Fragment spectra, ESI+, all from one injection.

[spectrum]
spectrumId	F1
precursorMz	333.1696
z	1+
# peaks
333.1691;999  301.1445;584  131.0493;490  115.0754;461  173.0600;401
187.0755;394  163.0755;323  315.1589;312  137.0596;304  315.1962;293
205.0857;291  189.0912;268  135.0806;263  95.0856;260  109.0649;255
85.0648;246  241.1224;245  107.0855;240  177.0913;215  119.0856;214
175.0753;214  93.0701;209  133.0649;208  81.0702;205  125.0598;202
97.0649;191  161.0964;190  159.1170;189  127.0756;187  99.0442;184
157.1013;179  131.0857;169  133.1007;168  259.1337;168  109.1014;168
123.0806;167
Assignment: Composition C19H25O5+; not identified further. Retention 7.2 min.
Fragment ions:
333.1691 C19H25O5+ precursor
315.1589 C19H23O4+
301.1445 C18H21O4+
259.1337 C16H19O3+
241.1224 C16H17O2+
205.0857 C12H13O3+
189.0912 C12H13O2+
187.0755 C12H11O2+
177.0913 C11H13O2+
175.0753 C11H11O2+
173.0600 C11H9O2+
163.0755 C10H11O2+
161.0964 C11H13O+
159.1170 C12H15+
157.1013 C12H13+
137.0596 C8H9O2+
135.0806 C9H11O+
133.1007 C10H13+
133.0649 C9H9O+
131.0857 C10H11+
131.0493 C9H7O+
127.0756 C7H11O2+
125.0598 C7H9O2+
123.0806 C8H11O+
119.0856 C9H11+
115.0754 C6H11O2+
109.1014 C8H13+
109.0649 C7H9O+
107.0855 C8H11+
99.0442 C5H7O2+
97.0649 C6H9O+
95.0856 C7H11+
93.0701 C7H9+
85.0648 C5H9O+
81.0702 C6H9+

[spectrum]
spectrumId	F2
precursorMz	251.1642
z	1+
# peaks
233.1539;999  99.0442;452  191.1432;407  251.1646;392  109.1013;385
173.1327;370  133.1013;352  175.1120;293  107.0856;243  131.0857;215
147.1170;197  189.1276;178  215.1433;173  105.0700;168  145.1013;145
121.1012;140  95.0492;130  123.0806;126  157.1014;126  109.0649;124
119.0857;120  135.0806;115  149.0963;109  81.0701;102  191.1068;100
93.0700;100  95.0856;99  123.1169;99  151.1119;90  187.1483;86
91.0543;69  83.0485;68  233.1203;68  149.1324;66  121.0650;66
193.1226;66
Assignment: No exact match. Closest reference: 5-hydroxyculmorin, CC1(C)C(O)CCC2(C)C3C(O)CC2(C)C(O)C31 ([M+H-H2O]+ 237.1849), shifted by +13.9793 (+O -H2). That gives C15H23O3+. The formula is firmer than the structure. Retention 7.2 min.
Fragment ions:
251.1646 C15H23O3+ precursor
233.1539 C15H21O2+
215.1433 C15H19O+
191.1432 C13H19O+
191.1068 C12H15O2+
189.1276 C13H17O+
175.1120 C12H15O+
173.1327 C13H17+
151.1119 C10H15O+
149.1324 C11H17+
149.0963 C10H13O+
147.1170 C11H15+
145.1013 C11H13+
135.0806 C9H11O+
133.1013 C10H13+
131.0857 C10H11+
123.1169 C9H15+
123.0806 C8H11O+
121.1012 C9H13+
121.0650 C8H9O+
119.0857 C9H11+
109.1013 C8H13+
109.0649 C7H9O+
107.0856 C8H11+
105.0700 C8H9+
99.0442 C5H7O2+
95.0856 C7H11+
95.0492 C6H7O+
93.0700 C7H9+
91.0543 C7H7+
83.0485 C5H7O+
81.0701 C6H9+

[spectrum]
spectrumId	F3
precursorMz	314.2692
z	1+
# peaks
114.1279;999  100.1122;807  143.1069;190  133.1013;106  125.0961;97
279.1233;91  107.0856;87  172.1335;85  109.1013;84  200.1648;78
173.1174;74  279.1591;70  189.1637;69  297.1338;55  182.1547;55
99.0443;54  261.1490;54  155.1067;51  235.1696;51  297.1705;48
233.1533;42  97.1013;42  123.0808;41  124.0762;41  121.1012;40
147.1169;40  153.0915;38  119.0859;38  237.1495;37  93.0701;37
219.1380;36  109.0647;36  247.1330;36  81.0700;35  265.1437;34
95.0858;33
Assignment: Composition C18H36NO3+; not identified further. Retention 7.4 min.
Fragment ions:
200.1648 C11H22NO2+
182.1547 C11H20NO+
173.1174 C9H17O3+
172.1335 C9H18NO2+
155.1067 C9H15O2+
143.1069 C8H15O2+
133.1013 C10H13+
125.0961 C8H13O+
124.0762 C7H10NO+
123.0808 C8H11O+
121.1012 C9H13+
114.1279 C7H16N+
109.1013 C8H13+
107.0856 C8H11+
100.1122 C6H14N+
99.0443 C5H7O2+
97.1013 C7H13+

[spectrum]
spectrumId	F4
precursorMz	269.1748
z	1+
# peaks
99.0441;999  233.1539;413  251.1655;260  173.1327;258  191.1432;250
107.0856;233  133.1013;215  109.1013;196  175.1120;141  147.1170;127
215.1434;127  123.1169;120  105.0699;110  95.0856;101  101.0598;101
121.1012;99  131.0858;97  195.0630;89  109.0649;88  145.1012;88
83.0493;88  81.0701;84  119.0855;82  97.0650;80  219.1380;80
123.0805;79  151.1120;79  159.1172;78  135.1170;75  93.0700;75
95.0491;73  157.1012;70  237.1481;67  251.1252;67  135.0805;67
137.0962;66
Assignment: Composition C15H25O4+; not identified further. Retention 7.3 min.
Fragment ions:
237.1481 C14H21O3+
233.1539 C15H21O2+
219.1380 C14H19O2+
215.1434 C15H19O+
191.1432 C13H19O+
175.1120 C12H15O+
173.1327 C13H17+
159.1172 C12H15+
157.1012 C12H13+
151.1120 C10H15O+
147.1170 C11H15+
145.1012 C11H13+
137.0962 C9H13O+
135.1170 C10H15+
135.0805 C9H11O+
133.1013 C10H13+
131.0858 C10H11+
123.1169 C9H15+
123.0805 C8H11O+
121.1012 C9H13+
119.0855 C9H11+
109.1013 C8H13+
109.0649 C7H9O+
107.0856 C8H11+
105.0699 C8H9+
101.0598 C5H9O2+
99.0441 C5H7O2+
97.0650 C6H9O+
95.0856 C7H11+
95.0491 C6H7O+
93.0700 C7H9+
83.0493 C5H7O+
81.0701 C6H9+

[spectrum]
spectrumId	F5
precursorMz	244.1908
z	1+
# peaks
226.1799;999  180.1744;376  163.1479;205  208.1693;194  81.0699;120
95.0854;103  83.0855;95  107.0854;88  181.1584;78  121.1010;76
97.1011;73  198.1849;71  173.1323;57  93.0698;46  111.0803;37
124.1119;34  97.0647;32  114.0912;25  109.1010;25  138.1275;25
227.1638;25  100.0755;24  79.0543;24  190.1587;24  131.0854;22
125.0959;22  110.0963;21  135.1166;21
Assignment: Likely formula C13H25NO3 ([M+H]+, ion C13H26NO3+). Class: Fatty Acyls. Retention 7.4 min.
Ranked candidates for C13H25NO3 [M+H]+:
13-amino-13-oxotridecanoic acid, NC(=O)CCCCCCCCCCCC(=O)O (in silico) (21%)
something else (79%)
Fragment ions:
226.1799 C13H24NO2+
208.1693 C13H22NO+
198.1849 C12H24NO+
181.1584 C12H21O+
180.1744 C12H22N+
173.1323 C13H17+
163.1479 C12H19+
121.1010 C9H13+
107.0854 C8H11+
97.1011 C7H13+
95.0854 C7H11+
93.0698 C7H9+
83.0855 C6H11+
81.0699 C6H9+

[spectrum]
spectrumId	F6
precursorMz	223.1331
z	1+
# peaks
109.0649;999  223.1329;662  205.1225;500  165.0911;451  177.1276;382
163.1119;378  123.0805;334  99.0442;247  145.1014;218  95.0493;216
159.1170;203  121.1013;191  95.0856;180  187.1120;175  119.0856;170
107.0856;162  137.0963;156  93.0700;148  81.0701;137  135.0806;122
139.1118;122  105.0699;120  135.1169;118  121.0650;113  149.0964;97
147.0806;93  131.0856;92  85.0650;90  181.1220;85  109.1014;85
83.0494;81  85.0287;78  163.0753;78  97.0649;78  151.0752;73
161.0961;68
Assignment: Composition C13H19O3+; not identified further. Retention 7.2 min.
Fragment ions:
223.1329 C13H19O3+ precursor
205.1225 C13H17O2+
187.1120 C13H15O+
181.1220 C11H17O2+
177.1276 C12H17O+
165.0911 C10H13O2+
163.1119 C11H15O+
163.0753 C10H11O2+
161.0961 C11H13O+
159.1170 C12H15+
151.0752 C9H11O2+
149.0964 C10H13O+
147.0806 C10H11O+
145.1014 C11H13+
139.1118 C9H15O+
137.0963 C9H13O+
135.1169 C10H15+
135.0806 C9H11O+
131.0856 C10H11+
123.0805 C8H11O+
121.1013 C9H13+
121.0650 C8H9O+
119.0856 C9H11+
109.1014 C8H13+
109.0649 C7H9O+
107.0856 C8H11+
105.0699 C8H9+
99.0442 C5H7O2+
97.0649 C6H9O+
95.0856 C7H11+
95.0493 C6H7O+
93.0700 C7H9+
85.0650 C5H9O+
85.0287 C4H5O2+
83.0494 C5H7O+
81.0701 C6H9+

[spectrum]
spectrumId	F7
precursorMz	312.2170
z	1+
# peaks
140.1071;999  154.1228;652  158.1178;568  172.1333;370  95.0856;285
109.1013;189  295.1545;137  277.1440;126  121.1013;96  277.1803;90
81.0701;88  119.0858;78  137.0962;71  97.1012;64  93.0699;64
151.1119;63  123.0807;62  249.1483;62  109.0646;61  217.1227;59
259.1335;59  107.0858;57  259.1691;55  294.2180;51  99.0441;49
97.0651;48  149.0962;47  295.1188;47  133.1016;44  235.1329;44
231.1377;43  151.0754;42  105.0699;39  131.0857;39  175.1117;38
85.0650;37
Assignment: Composition C17H30NO4+; not identified further. Retention 7.2 min.
Fragment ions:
277.1803 C17H25O3+
259.1691 C17H23O2+
249.1483 C15H21O3+
235.1329 C14H19O3+
231.1377 C15H19O2+
217.1227 C14H17O2+
172.1333 C9H18NO2+
158.1178 C8H16NO2+
154.1228 C9H16NO+
151.1119 C10H15O+
151.0754 C9H11O2+
149.0962 C10H13O+
140.1071 C8H14NO+
137.0962 C9H13O+
133.1016 C10H13+
123.0807 C8H11O+
121.1013 C9H13+
119.0858 C9H11+
109.1013 C8H13+
109.0646 C7H9O+
107.0858 C8H11+
99.0441 C5H7O2+
97.1012 C7H13+
97.0651 C6H9O+
95.0856 C7H11+
93.0699 C7H9+
81.0701 C6H9+

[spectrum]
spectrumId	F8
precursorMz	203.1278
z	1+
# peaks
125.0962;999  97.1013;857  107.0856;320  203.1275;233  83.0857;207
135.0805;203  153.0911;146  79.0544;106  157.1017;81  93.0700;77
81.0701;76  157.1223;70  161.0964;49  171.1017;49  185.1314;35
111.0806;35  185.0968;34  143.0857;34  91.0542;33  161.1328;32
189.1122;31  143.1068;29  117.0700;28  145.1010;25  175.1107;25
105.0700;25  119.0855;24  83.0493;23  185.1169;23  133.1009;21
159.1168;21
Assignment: Level 3: related to the [M+H]+ ion of Azelaic acid, O=C(O)CCCCCCCC(=O)O, with +CH2 (+14.0157 Da). Likely C10H18O4, observed as [M+H]+. Reads as one more CH2 (methylated form or homolog). The scaffold is a hypothesis. Retention 7.2 min.
Fragment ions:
203.1275 C10H19O4+ precursor
189.1122 C9H17O4+
185.1169 C10H17O3+
171.1017 C9H15O3+
157.1223 C9H17O2+
153.0911 C9H13O2+
143.1068 C8H15O2+
135.0805 C9H11O+
125.0962 C8H13O+
117.0700 C9H9+
111.0806 C7H11O+
107.0856 C8H11+
105.0700 C8H9+
97.1013 C7H13+
93.0700 C7H9+
91.0542 C7H7+
83.0857 C6H11+
83.0493 C5H7O+
81.0701 C6H9+
79.0544 C6H7+

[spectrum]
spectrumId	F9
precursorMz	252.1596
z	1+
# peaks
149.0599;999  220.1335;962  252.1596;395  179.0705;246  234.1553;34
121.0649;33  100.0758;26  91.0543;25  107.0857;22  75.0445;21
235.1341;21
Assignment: Likely formula C14H21NO3 ([M+H]+, ion C14H22NO3+). Retention 7.3 min.
Ranked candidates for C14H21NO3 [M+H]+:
CCN(CC)C(=O)c1cccc(C(OC)OC)c1 (in silico) (14%)
N,N-diethyl-4-methoxy-3-(methoxymethyl)benzamide, CCN(CC)C(=O)c1ccc(OC)c(COC)c1 (4%)
something else (82%)
Fragment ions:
252.1596 C14H22NO3+ precursor
220.1335 C13H18NO2+
179.0705 C10H11O3+
149.0599 C9H9O2+

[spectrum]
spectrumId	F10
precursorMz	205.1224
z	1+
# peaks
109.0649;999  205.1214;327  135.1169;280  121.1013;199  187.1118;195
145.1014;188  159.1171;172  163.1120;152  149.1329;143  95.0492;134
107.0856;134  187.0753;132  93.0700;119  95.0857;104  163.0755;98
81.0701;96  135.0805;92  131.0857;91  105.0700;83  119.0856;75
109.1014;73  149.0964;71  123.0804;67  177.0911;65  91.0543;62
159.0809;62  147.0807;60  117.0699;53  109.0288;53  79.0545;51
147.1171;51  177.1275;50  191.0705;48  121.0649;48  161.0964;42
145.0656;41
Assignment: Composition C13H17O2+; not identified further. Retention 7.2 min.
Fragment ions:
205.1214 C13H17O2+ precursor
187.1118 C13H15O+
177.1275 C12H17O+
177.0911 C11H13O2+
163.1120 C11H15O+
163.0755 C10H11O2+
161.0964 C11H13O+
159.1171 C12H15+
159.0809 C11H11O+
149.1329 C11H17+
149.0964 C10H13O+
147.1171 C11H15+
147.0807 C10H11O+
145.1014 C11H13+
145.0656 C10H9O+
135.1169 C10H15+
135.0805 C9H11O+
131.0857 C10H11+
123.0804 C8H11O+
121.1013 C9H13+
121.0649 C8H9O+
119.0856 C9H11+
117.0699 C9H9+
109.1014 C8H13+
109.0649 C7H9O+
109.0288 C6H5O2+
107.0856 C8H11+
105.0700 C8H9+
95.0857 C7H11+
95.0492 C6H7O+
93.0700 C7H9+
91.0543 C7H7+
81.0701 C6H9+
79.0545 C6H7+

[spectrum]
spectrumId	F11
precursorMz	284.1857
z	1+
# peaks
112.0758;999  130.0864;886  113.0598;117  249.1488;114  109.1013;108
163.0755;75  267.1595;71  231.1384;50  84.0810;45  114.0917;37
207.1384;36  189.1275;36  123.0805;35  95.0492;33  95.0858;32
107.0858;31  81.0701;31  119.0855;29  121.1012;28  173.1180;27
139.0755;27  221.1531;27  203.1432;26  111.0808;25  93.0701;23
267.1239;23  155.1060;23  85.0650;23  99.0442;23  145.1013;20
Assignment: Composition C15H26NO4+; not identified further. Retention 7.3 min.
Fragment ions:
267.1595 C15H23O4+
249.1488 C15H21O3+
231.1384 C15H19O2+
113.0598 C6H9O2+
109.1013 C8H13+

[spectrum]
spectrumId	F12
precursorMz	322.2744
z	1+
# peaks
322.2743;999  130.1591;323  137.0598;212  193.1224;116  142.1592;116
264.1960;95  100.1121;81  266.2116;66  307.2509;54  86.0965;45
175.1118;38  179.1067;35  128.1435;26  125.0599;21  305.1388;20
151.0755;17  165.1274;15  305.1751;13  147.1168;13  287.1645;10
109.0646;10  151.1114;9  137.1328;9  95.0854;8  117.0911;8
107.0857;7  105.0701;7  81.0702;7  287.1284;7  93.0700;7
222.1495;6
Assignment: Composition C20H36NO2+; not identified further. Retention 7.4 min.
Fragment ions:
322.2743 C20H36NO2+ precursor
307.2509 C19H33NO2+•
266.2116 C16H28NO2+
264.1960 C16H26NO2+
193.1224 C12H17O2+
179.1067 C11H15O2+
175.1118 C12H15O+
165.1274 C11H17O+
151.0755 C9H11O2+
142.1592 C9H20N+
137.0598 C8H9O2+
130.1591 C8H20N+
128.1435 C8H18N+
125.0599 C7H9O2+
100.1121 C6H14N+
86.0965 C5H12N+

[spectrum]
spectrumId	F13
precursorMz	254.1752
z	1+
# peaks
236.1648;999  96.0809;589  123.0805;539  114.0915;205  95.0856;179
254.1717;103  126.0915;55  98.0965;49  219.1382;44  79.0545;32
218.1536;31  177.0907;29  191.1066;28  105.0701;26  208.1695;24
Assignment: Composition C14H24NO3+; not identified further. Retention 7.2 min.
Fragment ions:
236.1648 C14H22NO2+
219.1382 C14H19O2+
126.0915 C7H12NO+
123.0805 C8H11O+
114.0915 C6H12NO+
98.0965 C6H12N+
96.0809 C6H10N+
95.0856 C7H11+

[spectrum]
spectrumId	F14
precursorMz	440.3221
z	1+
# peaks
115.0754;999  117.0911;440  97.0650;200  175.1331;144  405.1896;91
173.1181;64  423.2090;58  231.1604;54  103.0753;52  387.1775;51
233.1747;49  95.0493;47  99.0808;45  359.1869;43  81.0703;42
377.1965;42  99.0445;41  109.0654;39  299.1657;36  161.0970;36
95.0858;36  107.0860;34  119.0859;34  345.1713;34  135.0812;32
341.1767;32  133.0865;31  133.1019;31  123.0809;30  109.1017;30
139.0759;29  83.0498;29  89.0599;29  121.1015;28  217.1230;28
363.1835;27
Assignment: Likely formula C21H42O8 ([M+NH4]+, ion C21H46NO8+). Retention 7.4 min.
Fragment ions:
233.1747 C12H25O4+
175.1331 C9H19O3+
173.1181 C9H17O3+
117.0911 C6H13O2+
115.0754 C6H11O2+
103.0753 C5H11O2+
99.0808 C6H11O+
99.0445 C5H7O2+
97.0650 C6H9O+
95.0493 C6H7O+
81.0703 C6H9+

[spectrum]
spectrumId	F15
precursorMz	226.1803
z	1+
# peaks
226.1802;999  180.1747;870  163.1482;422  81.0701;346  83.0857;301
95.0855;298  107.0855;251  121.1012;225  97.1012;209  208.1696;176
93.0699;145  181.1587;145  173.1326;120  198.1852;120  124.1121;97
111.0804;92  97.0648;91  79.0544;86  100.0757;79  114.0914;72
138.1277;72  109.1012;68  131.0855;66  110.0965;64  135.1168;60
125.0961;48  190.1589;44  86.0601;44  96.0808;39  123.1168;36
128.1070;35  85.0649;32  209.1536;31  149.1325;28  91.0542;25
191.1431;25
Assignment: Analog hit: Brassylic acid | O=C(O)CCCCCCCCCCCC(=O)O | [M+H-H2O]+ | delta -0.9840 | +HN -O. Ion formula C13H24NO2+. Probably O replaced by NH (such as acid to amide); the site is not known. The link is tentative. Retention 7.4 min.
Fragment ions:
226.1802 C13H24NO2+ precursor
209.1536 C13H21O2+
208.1696 C13H22NO+
191.1431 C13H19O+
190.1589 C13H20N+
181.1587 C12H21O+
180.1747 C12H22N+
173.1326 C13H17+
163.1482 C12H19+
149.1325 C11H17+
138.1277 C9H16N+
135.1168 C10H15+
131.0855 C10H11+
128.1070 C7H14NO+
125.0961 C8H13O+
124.1121 C8H14N+
123.1168 C9H15+
121.1012 C9H13+
114.0914 C6H12NO+
111.0804 C7H11O+
110.0965 C7H12N+
109.1012 C8H13+
107.0855 C8H11+
100.0757 C5H10NO+
97.1012 C7H13+
97.0648 C6H9O+
96.0808 C6H10N+
95.0855 C7H11+
93.0699 C7H9+
91.0542 C7H7+
85.0649 C5H9O+
83.0857 C6H11+
81.0701 C6H9+
79.0544 C6H7+

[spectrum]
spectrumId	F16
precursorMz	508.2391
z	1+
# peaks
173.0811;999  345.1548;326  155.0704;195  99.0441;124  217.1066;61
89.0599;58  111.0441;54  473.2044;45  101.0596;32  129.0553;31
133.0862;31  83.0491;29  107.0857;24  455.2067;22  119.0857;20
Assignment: Likely formula C22H34O12 ([M+NH4]+, ion C22H38NO12+). Retention 7.3 min.
Ranked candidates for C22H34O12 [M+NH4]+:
O=C(O)CCCCC(=O)OCCOC(=O)CCCCC(=O)OCCOC(=O)CCCCC(=O)O (in silico) (19%)
bis[2-[2-(4-oxobutanoyloxy)ethoxy]ethyl] hexanedioate, O=CCCC(=O)OCCOCCOC(=O)CCCCC(=O)OCCOCCOC(=O)CCC=O (3%)
something else (78%)
Fragment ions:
345.1548 C16H25O8+
217.1066 C10H17O5+
173.0811 C8H13O4+
155.0704 C8H11O3+
111.0441 C6H7O2+
99.0441 C5H7O2+
89.0599 C4H9O2+

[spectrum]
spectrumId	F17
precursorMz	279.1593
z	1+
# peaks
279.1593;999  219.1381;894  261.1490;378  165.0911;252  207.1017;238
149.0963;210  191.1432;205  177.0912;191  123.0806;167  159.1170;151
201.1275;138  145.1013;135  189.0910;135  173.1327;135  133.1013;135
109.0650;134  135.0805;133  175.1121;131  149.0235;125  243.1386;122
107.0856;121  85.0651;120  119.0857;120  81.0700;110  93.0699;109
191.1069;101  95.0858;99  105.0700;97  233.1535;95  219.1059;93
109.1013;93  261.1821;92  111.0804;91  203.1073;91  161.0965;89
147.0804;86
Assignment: Likely formula C16H22O4 ([M+H]+, ion C16H23O4+). Retention 7.3 min.
Fragment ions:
279.1593 C16H23O4+ precursor
261.1490 C16H21O3+
243.1386 C16H19O2+
233.1535 C15H21O2+
219.1381 C14H19O2+
207.1017 C12H15O3+
203.1073 C13H15O2+
201.1275 C14H17O+
191.1432 C13H19O+
191.1069 C12H15O2+
189.0910 C12H13O2+
177.0912 C11H13O2+
175.1121 C12H15O+
173.1327 C13H17+
165.0911 C10H13O2+
161.0965 C11H13O+
159.1170 C12H15+
149.0963 C10H13O+
149.0235 C8H5O3+
147.0804 C10H11O+
145.1013 C11H13+
135.0805 C9H11O+
133.1013 C10H13+
123.0806 C8H11O+
119.0857 C9H11+
111.0804 C7H11O+
109.1013 C8H13+
109.0650 C7H9O+
107.0856 C8H11+
105.0700 C8H9+
95.0858 C7H11+
93.0699 C7H9+
85.0651 C5H9O+
81.0700 C6H9+

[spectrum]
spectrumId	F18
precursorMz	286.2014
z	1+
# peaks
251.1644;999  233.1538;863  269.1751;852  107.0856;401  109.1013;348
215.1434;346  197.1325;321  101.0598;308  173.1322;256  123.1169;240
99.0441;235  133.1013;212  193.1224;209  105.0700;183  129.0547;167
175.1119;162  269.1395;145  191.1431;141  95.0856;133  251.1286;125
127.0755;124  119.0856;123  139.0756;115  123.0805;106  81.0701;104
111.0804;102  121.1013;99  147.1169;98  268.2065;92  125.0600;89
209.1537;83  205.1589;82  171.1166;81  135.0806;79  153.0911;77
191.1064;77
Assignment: Composition C15H28NO4+; not identified further. Retention 7.2 min.
Fragment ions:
269.1751 C15H25O4+
251.1644 C15H23O3+
233.1538 C15H21O2+
215.1434 C15H19O+
209.1537 C13H21O2+
205.1589 C14H21O+
197.1325 C15H17+
193.1224 C12H17O2+
191.1431 C13H19O+
191.1064 C12H15O2+
175.1119 C12H15O+
173.1322 C13H17+
171.1166 C13H15+
153.0911 C9H13O2+
147.1169 C11H15+
139.0756 C8H11O2+
135.0806 C9H11O+
133.1013 C10H13+
129.0547 C6H9O3+
127.0755 C7H11O2+
125.0600 C7H9O2+
123.1169 C9H15+
123.0805 C8H11O+
121.1013 C9H13+
119.0856 C9H11+
111.0804 C7H11O+
109.1013 C8H13+
107.0856 C8H11+
105.0700 C8H9+
101.0598 C5H9O2+
99.0441 C5H7O2+
95.0856 C7H11+
81.0701 C6H9+

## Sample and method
Source given for the study: environmental samples
Instrument: Q Exactive
Study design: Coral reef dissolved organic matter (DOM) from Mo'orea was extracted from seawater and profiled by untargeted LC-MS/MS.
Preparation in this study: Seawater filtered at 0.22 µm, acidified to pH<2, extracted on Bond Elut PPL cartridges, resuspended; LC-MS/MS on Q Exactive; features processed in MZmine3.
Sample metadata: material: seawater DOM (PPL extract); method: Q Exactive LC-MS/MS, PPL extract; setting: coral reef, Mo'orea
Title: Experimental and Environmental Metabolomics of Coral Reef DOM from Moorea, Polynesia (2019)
